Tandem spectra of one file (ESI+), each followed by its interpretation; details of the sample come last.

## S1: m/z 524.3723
184.072:100[C5H15NO4P+] 524.368:71[precursor] 341.306:13[C24H39N+•] 124.998:7 185.074:6 342.306:6
Result: Composition C26H55NO7P+; not identified further. RT 5.1 min.

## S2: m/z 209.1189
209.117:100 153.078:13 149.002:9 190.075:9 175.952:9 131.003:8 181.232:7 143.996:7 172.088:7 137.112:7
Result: No confident match or formula. RT 6.2 min.

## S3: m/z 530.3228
530.322:100[precursor] 389.304:32[C25H41O3+] 512.315:20 358.310:7[C24H40NO+] 513.313:4 390.309:3 359.314:3 469.284:3 390.231:2 173.019:2
Result: Lipid: LPE 22:4 (C27H48NO7P, [M+H]+). RT 4.7 min.

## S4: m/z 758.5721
184.072:100[C5H15NO4P+] 758.569:26[precursor] 185.073:9 86.095:3 186.069:2 243.076:2 112.999:2 197.033:2
Result: Lipid: PC 34:2 (C42H80NO8P, [M+H]+). RT 7.0 min.

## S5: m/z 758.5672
184.072:100[C5H15NO4P+] 758.574:32[precursor] 185.077:5 125.001:3 100.989:3 184.036:3 667.237:2 283.153:2 394.753:2 98.061:2
Result: Level 3: PC 34:2 | C42H80NO8P | [M+H]+. RT 6.4 min.

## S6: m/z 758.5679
184.072:100[C5H15NO4P+] 758.570:36[precursor] 185.077:5 755.564:4 573.483:3 264.267:2 125.001:2 181.790:2 418.801:2 755.421:2
Result: phosphatidylcholine; PC 34:2; C42H80NO8P; [M+H]+. RT 6.9 min.

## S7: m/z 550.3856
550.390:100[precursor] 184.071:72[C9H12O4+•] 104.106:28[C5H14NO+] 526.503:13 527.981:11 124.998:10 473.995:10 88.040:9 539.484:9 371.036:8
Result: Level 3: LPC 20:1 | C28H56NO7P | [M+H]+. RT 5.5 min.

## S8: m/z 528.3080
528.306:100[precursor] 387.288:31[C25H39O3+] 510.295:14[C27H45NO6P+ loss of H2O] 388.290:13 105.069:9[C8H9+] 129.101:6 385.290:6 482.977:6 177.163:5[C13H21+] 216.078:5[C9H15NO3P+]
Result: LPE 22:5, C27H46NO7P, [M+H]+; lysophosphatidylethanolamine by its class-specific fragments. RT 4.5 min.

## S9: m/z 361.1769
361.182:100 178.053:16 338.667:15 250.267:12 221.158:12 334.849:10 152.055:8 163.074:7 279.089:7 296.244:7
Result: Unassigned. RT 5.4 min.

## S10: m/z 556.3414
556.335:100[precursor] 415.316:39 538.335:30 155.010:25[C3H8O5P+] 539.333:19[C29H50NO6P+•] 358.810:18 455.199:18 456.975:16 482.816:16 494.809:16
Result: lysophosphatidylethanolamine; LPE 24:5; C29H50NO7P; [M+H]+. RT 5.1 min.

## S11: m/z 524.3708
184.072:100[C5H15NO4P+] 524.370:88[precursor] 341.305:28[C24H39N+•] 185.077:7 125.000:6[C2H6O4P+] 155.111:3 339.287:3 342.306:3 506.364:3
Result: Composition C26H55NO7P+; not identified further. RT 5.1 min.

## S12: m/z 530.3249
530.322:100[precursor] 389.304:25[C25H41O3+] 512.311:20[C27H47NO6P+ loss of H2O] 390.312:7[C21H45NO3P+] 487.284:7 221.162:5 198.056:4 346.133:4 227.930:3 513.314:3
Result: Lipid: LPE 22:4 (C27H48NO7P, [M+H]+). RT 4.7 min.

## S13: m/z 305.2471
305.247:100[precursor] 287.236:13[C20H31O+ loss of H2O] 221.152:8[C14H21O2+ loss of C6H12] 235.167:6[C15H23O2+ loss of C5H10] 121.101:5[C9H13+] 161.094:5 119.085:5[C9H11+] 135.117:4 207.136:4[C13H19O2+ loss of C7H14] 147.116:4[C11H15+]
Result: Composition C20H33O2+; not identified further. RT 7.0 min.

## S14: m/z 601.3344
341.304:100[C21H41O3+] 583.319:30[C27H52O11P+ loss of H2O] 342.310:19 565.303:9 584.326:8 415.254:8 155.011:8[C3H8O5P+] 421.266:6 335.073:5[C9H20O11P+] 566.311:4
Result: Lipid LPI 18:0 (C27H53O12P, [M+H]+); chains and positions are not fixed. RT 5.5 min.

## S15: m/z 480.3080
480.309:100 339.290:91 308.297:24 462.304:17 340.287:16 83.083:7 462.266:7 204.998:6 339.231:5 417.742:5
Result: lysophosphatidylethanolamine; LPE 18:1; C23H46NO7P; [M+H]+. RT 4.5 min.

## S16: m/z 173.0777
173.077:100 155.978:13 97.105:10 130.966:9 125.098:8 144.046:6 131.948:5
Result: No confident match or formula. RT 5.6 min.

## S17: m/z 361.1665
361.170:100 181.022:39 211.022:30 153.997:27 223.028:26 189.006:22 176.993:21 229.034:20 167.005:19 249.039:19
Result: Unassigned. RT 7.0 min.

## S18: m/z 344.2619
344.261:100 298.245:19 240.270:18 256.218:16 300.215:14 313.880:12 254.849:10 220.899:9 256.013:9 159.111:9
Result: No annotation. RT 5.8 min.

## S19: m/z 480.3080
480.309:100[precursor] 339.290:62 462.296:28[C23H45NO6P+ loss of H2O] 308.294:7[C20H38NO+] 340.290:6 216.064:5 420.260:3 463.294:3 341.293:3 339.236:3
Result: [M+H]+ of LPE 18:1, C23H46NO7P (rule-based lipid annotation). RT 4.5 min.

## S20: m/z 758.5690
184.072:100[C5H15NO4P+] 758.567:37[precursor] 185.072:5 86.097:4[C5H12N+] 183.863:3 754.530:3 109.064:3 524.092:2 577.430:2 680.216:2
Result: Lipid: PC 34:2 (C42H80NO8P, [M+H]+). Sum composition; the individual chains are not resolved. RT 6.4 min.

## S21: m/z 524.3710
524.370:100[precursor] 184.072:63[C5H15NO4P+] 341.304:15[C21H41O3+] 104.105:14 125.001:6 342.304:6 185.086:4 258.109:4[C8H21NO6P+] 86.096:4[C5H12N+] 522.356:4
Result: Composition C26H55NO7P+; not identified further. RT 5.3 min.

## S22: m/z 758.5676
184.073:100[C5H15NO4P+] 758.571:26[precursor] 185.073:10 756.500:4 573.478:3 755.545:3 125.002:3 496.350:2 231.095:2 679.767:2
Result: [M+H]+ of PC 34:2, C42H80NO8P (rule-based lipid annotation). RT 6.4 min.

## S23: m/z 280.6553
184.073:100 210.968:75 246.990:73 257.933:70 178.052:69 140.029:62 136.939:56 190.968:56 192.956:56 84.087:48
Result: No confident match or formula. RT 4.6 min.

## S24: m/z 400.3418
400.342:100[precursor] 85.028:18[C4H5O2+] 341.270:4 144.102:2[C7H14NO2+] 86.032:1 239.237:1
Result: Composition C23H46NO4+; not identified further. RT 4.7 min.

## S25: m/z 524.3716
524.370:100[precursor] 184.072:40[C5H15NO4P+] 104.107:11[C5H14NO+] 506.360:3[C26H53NO6P+ loss of H2O] 341.303:3[C21H41O3+] 124.999:3[C2H6O4P+] 185.075:2 86.096:1 258.108:1 105.111:1
Result: Level 3: LPC 18:0 | C26H54NO7P | [M+H]+. RT 5.3 min.

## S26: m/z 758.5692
184.072:100[C5H15NO4P+] 758.574:42[precursor] 185.077:6 264.269:5 124.999:5[C2H6O4P+] 204.095:4 166.062:3 87.097:3 552.380:3 186.097:3
Result: [M+H]+ of PC 34:2, C42H80NO8P (rule-based lipid annotation). Sum composition; the individual chains are not resolved. RT 6.3 min.

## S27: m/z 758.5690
184.072:100[C5H15NO4P+] 758.572:39[precursor] 185.081:6 379.283:3 755.545:3 590.393:3 133.083:3 756.549:3 146.982:3 205.102:2
Result: Lipid PC 34:2 (C42H80NO8P, [M+H]+); chains and positions are not fixed. RT 7.1 min.

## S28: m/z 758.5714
184.073:100[C5H15NO4P+] 758.565:33[precursor] 754.528:4 572.480:4 185.079:3 398.443:3 755.546:3 213.953:2 527.138:2 563.295:2
Result: Level 3: PC 34:2 | C42H80NO8P | [M+H]+. RT 6.3 min.

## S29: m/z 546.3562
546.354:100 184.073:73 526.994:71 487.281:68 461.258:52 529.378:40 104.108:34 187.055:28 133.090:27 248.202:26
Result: No confident match or formula. RT 5.4 min.

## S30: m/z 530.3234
389.303:100[C25H41O3+] 390.306:36 530.319:25[precursor] 184.067:16 470.655:10 81.073:9 177.169:9 414.227:8 439.228:8 378.679:8
Result: [M+H]+ of LPE 22:4, C27H48NO7P (rule-based lipid annotation). RT 4.6 min.

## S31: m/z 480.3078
480.308:100[precursor] 339.288:55[C21H39O3+] 462.295:22[C23H45NO6P+ loss of H2O] 340.292:16 463.299:7 308.296:6 419.255:3[C21H40O6P+ loss of C2H7NO] 198.052:3[C5H13NO5P+] 216.061:2[C5H15NO6P+] 155.008:2
Result: lysophosphatidylethanolamine; LPE 18:1; C23H46NO7P; [M+H]+. Double-bond position and branching are not determined. RT 4.5 min.

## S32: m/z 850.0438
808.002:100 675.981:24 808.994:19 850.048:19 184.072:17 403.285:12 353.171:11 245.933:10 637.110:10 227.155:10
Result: Unassigned. RT 6.7 min.

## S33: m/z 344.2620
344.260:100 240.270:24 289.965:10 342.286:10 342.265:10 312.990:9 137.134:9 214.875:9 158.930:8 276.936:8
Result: Unassigned. RT 5.8 min.

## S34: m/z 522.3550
522.355:100[precursor] 184.073:39[C5H15NO4P+] 104.106:12[C5H14NO+] 504.345:3[C26H51NO6P+ loss of H2O] 339.288:3[C21H39O3+] 124.999:3[C2H6O4P+] 185.076:2 86.096:1 258.109:1 340.292:1
Result: LPC 18:1, C26H52NO7P, [M+H]+; lysophosphatidylcholine by its class-specific fragments. RT 4.6 min.

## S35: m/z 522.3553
522.356:100[precursor] 184.073:49[C5H15NO4P+] 104.106:16[C5H14NO+] 124.999:3[C2H6O4P+] 504.343:3[C26H51NO6P+ loss of H2O] 339.289:3[C21H39O3+] 185.076:3 86.095:2 258.107:2 105.110:2
Result: LPC 18:1, C26H52NO7P, [M+H]+; lysophosphatidylcholine by its class-specific fragments. RT 4.6 min.

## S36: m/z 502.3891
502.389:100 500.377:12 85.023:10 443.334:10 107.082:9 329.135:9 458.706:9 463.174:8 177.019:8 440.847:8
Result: Not annotated. RT 5.6 min.

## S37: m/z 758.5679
184.072:100[C5H15NO4P+] 758.568:26[precursor] 125.000:6[C2H6O4P+] 408.969:4 754.536:4 527.222:4 315.019:3 755.527:3 587.980:3 450.998:3
Result: Fragments are those of a phosphatidylcholine. Mass fits PC 34:2, C42H80NO8P, as [M+H]+. RT 6.1 min.

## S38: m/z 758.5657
184.072:100[C5H15NO4P+] 758.574:28[precursor] 124.996:8 185.074:7 755.535:6 754.542:4 756.552:3 476.317:3 87.045:3 265.270:3
Result: phosphatidylcholine; PC 34:2; C42H80NO8P; [M+H]+. RT 6.4 min.

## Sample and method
Organism or sample type: Mus musculus
Mass spectrometer: Bruker impact HD (Q-TOF)
Study design: Untargeted metabolomics of maternal and fetal samples from mice at embryonic day 15.5 in a maternal immune stimulation (MIA) pregnancy model.
This injection: time: embryonic day 15.5
Title: Maternal and fetal metabolites during MIA (mosue) E15.5
Keywords: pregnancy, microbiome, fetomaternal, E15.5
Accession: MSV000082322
